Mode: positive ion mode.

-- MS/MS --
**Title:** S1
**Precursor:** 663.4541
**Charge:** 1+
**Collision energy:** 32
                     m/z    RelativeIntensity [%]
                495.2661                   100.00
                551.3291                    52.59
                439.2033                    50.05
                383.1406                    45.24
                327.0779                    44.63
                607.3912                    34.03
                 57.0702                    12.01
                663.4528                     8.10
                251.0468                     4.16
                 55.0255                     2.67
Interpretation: Ion formula C42H64O4P+; adduct and structure open. Estimated probability 1.00. RT 19.0 min.

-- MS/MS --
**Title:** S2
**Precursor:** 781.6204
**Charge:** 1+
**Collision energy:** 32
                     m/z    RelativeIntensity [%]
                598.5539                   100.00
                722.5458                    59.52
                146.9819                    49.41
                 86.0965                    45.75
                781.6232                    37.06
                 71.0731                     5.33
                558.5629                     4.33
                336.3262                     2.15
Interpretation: Ion formula C43H87N2NaO6P+; adduct and structure open. Class: Sphingolipids. Estimated probability 0.97. RT 19.1 min.

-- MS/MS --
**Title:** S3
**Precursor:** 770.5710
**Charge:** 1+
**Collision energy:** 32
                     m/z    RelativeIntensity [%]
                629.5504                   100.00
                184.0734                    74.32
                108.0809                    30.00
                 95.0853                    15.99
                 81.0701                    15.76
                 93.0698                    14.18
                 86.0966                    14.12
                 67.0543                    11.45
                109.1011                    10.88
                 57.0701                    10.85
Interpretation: Peaks explained: 629.5504 C41H73O4+, 184.0734 C5H15NO4P+, 108.0809 C7H10N+, 95.0853 C7H11+. Ion formula C43H81NO8P+; adduct and structure open. Class: Glycerophospholipids. Estimated probability 0.99. RT 19.1 min.

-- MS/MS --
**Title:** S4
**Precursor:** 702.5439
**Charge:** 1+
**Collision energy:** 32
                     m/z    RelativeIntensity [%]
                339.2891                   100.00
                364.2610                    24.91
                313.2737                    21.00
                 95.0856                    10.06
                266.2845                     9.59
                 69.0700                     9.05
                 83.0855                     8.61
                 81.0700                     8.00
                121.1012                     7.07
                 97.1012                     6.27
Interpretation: Main product ions: 364.2610 C18H39NO4P+, 339.2891 C21H39O3+, 313.2737 C19H37O3+, 95.0856 C7H11+. Ion formula C39H77NO7P+; adduct and structure open. Class: Glycerophospholipids. Estimated probability 1.00. RT 18.9 min.

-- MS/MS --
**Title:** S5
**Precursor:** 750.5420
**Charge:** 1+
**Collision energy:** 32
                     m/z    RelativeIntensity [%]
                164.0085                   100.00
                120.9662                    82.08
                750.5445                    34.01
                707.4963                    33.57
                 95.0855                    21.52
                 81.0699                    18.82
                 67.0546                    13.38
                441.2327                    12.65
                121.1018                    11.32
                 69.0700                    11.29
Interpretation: Main product ions: 164.0085 C2H8NNaO4P+, 95.0855 C7H11+, 81.0699 C6H9+, 67.0546 C5H7+. Ion formula C41H78NNaO7P+; adduct and structure open. Class: Glycerophospholipids. Estimated probability 0.94. RT 19.1 min.

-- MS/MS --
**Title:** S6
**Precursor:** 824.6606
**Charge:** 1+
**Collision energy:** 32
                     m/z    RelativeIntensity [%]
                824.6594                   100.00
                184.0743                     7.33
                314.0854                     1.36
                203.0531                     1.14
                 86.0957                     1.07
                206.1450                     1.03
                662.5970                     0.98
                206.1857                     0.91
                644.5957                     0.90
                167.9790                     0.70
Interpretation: Ion formula C45H92N3NaO6P+; adduct and structure open. This ion alone may not settle the call. Estimated probability 0.91. RT 19.2 min.

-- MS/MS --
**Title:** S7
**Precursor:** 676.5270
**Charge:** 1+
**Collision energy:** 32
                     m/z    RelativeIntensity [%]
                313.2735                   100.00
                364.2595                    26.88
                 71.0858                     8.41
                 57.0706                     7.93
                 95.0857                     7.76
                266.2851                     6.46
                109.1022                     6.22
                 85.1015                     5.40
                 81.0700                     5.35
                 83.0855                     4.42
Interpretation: Ion formula C37H75NO7P+; adduct and structure open. Class: Glycerophospholipids. Estimated probability 0.99. RT 18.8 min.

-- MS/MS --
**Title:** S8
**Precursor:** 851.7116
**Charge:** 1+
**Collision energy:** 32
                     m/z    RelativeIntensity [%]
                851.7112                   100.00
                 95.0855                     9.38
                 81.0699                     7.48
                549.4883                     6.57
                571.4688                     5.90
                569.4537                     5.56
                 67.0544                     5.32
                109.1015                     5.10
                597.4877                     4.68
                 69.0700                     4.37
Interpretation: Likely formula C53H96O6 ([M+Na]+, ion C53H96NaO6+). Estimated probability 0.96. RT 19.5 min.

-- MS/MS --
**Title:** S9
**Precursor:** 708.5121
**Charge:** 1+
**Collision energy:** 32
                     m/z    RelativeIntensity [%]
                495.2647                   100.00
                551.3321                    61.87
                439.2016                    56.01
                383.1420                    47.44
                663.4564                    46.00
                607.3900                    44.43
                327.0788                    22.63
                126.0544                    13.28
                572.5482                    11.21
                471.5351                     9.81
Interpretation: Unassigned. RT 19.1 min.

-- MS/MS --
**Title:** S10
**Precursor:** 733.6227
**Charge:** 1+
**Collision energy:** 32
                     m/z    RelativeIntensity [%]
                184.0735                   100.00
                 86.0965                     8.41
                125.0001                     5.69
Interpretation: Peaks explained: 184.0735 C5H15NO4P+, 86.0965 C5H12N+. Likely formula C41H85N2O6P ([M+H]+, ion C41H86N2O6P+). Estimated probability 0.91. RT 18.7 min.

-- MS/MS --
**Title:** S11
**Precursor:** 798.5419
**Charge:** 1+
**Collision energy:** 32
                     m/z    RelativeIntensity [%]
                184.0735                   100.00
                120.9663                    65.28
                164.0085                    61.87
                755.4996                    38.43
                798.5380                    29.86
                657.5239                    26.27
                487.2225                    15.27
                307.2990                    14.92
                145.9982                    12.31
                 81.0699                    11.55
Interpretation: Peaks explained: 755.4996 C43H73NaO7P+, 487.2225 C25H37NaO6P+, 164.0085 C2H8NNaO4P+. Ion formula C45H78NNaO7P+; adduct and structure open. Class: Glycerophospholipids. Estimated probability 0.94. RT 19.0 min.

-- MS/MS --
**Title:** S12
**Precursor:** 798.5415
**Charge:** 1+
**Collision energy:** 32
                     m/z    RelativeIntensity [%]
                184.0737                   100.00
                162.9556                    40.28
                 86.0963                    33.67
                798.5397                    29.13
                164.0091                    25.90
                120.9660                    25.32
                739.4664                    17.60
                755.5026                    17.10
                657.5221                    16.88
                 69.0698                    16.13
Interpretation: Ion formula C42H82KNO8P+; adduct and structure open. This ion alone may not settle the call. Estimated probability 0.96. RT 18.6 min.

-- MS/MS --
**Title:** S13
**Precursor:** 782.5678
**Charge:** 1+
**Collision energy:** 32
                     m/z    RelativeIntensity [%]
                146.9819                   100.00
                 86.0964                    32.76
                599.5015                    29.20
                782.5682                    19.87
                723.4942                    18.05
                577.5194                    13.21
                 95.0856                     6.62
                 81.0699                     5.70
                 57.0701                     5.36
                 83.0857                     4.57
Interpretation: Ion formula C42H82NNaO8P+; adduct and structure open. Estimated probability 1.00. RT 18.6 min.

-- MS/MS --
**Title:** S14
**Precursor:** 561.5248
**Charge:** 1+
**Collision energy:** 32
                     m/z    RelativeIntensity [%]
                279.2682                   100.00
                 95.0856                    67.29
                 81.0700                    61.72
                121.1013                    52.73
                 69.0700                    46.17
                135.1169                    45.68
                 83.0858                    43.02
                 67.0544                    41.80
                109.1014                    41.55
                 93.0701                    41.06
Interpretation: Tentative composition C37H69O3+. Estimated probability 0.70. RT 19.0 min.

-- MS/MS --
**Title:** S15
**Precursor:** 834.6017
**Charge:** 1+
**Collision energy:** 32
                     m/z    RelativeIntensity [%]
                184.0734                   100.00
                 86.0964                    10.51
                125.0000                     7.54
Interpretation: Fragment formulas: 184.0734 C5H15NO4P+, 125.0000 C2H6O4P+, 86.0964 C5H12N+. Lipid PC 40:6 (C48H84NO8P, [M+H]+); chains and positions are not fixed. Estimated probability 0.98. RT 18.7 min.

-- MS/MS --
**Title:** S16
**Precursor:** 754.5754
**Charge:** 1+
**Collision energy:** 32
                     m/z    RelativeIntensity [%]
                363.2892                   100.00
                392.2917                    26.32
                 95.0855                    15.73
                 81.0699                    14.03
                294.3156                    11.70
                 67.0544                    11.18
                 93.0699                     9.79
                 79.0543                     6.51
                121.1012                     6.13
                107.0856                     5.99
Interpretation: Fragments: 392.2917 C20H43NO4P+, 363.2892 C23H39O3+, 95.0855 C7H11+. Ion formula C43H81NO7P+; adduct and structure open. Estimated probability 1.00. RT 19.5 min.

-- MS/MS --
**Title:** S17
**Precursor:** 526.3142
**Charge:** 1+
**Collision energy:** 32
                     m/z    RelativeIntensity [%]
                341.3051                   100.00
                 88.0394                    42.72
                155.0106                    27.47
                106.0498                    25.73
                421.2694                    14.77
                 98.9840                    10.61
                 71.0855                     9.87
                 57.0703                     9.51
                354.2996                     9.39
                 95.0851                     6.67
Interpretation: Main product ions: 341.3051 C21H41O3+, 155.0106 C3H8O5P+. Level 3: C24H48NO9P | [M+H]+ | LPS 18:0 or isomer. RT 19.0 min.

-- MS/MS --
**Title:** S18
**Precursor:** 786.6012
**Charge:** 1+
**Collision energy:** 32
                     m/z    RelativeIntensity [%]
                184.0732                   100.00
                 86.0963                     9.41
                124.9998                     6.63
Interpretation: Fragments: 184.0732 C5H15NO4P+, 86.0963 C5H12N+. Ion formula C44H85NO8P+; adduct and structure open. Estimated probability 1.00. RT 18.8 min.

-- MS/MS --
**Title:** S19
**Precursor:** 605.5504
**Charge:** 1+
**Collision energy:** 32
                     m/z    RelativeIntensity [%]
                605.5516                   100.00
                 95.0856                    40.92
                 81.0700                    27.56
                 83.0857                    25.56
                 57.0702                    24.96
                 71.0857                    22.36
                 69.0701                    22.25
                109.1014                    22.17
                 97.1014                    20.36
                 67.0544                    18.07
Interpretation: Ion formula C39H73O4+; adduct and structure open. Estimated probability 1.00. RT 19.4 min.

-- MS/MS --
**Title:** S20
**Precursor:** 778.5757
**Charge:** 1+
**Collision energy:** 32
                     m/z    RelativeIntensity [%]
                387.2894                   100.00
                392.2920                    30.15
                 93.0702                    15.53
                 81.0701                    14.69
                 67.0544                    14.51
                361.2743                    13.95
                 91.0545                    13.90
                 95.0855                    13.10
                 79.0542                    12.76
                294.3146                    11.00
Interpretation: Likely formula C45H80NO7P ([M+H]+, ion C45H81NO7P+). Class: Glycerophospholipids. Estimated probability 0.98. RT 19.3 min.

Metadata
Instrument: Thermo Q Exactive HF-X Orbitrap
Run type: pooled QC
This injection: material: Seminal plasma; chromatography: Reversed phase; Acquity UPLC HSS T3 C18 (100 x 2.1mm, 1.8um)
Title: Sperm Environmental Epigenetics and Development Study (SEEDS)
